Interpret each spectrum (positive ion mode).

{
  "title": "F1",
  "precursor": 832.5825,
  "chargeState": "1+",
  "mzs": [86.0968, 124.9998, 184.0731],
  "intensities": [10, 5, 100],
  "ion": ["C5H12N+", "C2H6O4P+", "C5H15NO4P+"]
}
Fragments are those of a phosphatidylcholine. Mass fits PC 40:7, C48H82NO8P, as [M+H]+. It comes off at 1.6 min. Energy setting: 35.

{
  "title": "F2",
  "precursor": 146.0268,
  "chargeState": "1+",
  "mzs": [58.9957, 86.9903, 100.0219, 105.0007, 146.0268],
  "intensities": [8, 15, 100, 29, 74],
  "ion": ["C2H3S+ (C3H5NO2 lost)", "C3H3OS+ (C2H5NO lost)", "C4H6NS+ (CH2O2 lost)", "C3H5O2S+ (C2H3N lost)", "C5H8NO2S+ precursor"]
}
The ion is C5H8NO2S+. It comes off at 2.7 min. Energy setting: 35.

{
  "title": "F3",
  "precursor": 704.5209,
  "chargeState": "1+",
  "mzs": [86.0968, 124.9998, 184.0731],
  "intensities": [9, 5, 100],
  "ion": ["C5H12N+", "C2H6O4P+", "C5H15NO4P+"]
}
phosphatidylcholine; PC 30:1; C38H74NO8P; [M+H]+. Only the total of carbons and double bonds is known. It comes off at 1.5 min. Energy setting: 35.

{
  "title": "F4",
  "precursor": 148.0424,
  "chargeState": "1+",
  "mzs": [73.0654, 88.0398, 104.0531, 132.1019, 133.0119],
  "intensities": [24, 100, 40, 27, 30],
  "ion": ["C4H9O+ (CHNOS lost)", "C3H6NO2+ (C2H4S lost)", "C4H10NS+ (CO2 lost)", "", ""]
}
The ion is C5H10NO2S+. It comes off at 2.3 min. Energy setting: 35.

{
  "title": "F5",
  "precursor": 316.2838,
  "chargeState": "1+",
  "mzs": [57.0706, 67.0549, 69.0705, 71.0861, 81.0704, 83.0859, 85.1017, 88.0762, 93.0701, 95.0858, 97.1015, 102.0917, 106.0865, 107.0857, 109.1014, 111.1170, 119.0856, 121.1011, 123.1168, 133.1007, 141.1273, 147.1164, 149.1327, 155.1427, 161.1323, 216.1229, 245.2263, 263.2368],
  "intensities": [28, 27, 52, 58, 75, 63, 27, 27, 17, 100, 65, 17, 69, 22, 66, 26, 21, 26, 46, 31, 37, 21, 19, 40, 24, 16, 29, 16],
  "ion": ["C4H9+", "C5H7+", "C5H9+", "C5H11+", "C6H9+", "C6H11+", "C6H13+", "", "C7H9+", "C7H11+", "C7H13+", "", "", "C8H11+", "C8H13+", "C8H15+", "C9H11+", "C9H13+", "C9H15+", "C10H13+", "C9H17O+", "C11H15+", "C11H17+", "C10H19O+", "C12H17+", "", "C18H29+ (H9NO3 lost)", "C18H31O+ (2 H2O + NH3 lost)"]
}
The ion is C18H38NO3+. It comes off at 1.6 min. Energy setting: 35.

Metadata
Source: Mus musculus
MS platform: Thermo Q Exactive Orbitrap
Study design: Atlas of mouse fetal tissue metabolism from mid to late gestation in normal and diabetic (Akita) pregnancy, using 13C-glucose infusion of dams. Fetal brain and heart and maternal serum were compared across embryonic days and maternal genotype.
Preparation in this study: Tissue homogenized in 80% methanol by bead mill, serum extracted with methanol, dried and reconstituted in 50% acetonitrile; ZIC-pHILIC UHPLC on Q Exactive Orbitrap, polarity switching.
Material: fetal brain
Time: embryonic day 15
Health: normal pregnancy (euglycemic)
Genotype: wild type dam
Treatment: 13C-glucose infusion of dam for 3 hours
Title: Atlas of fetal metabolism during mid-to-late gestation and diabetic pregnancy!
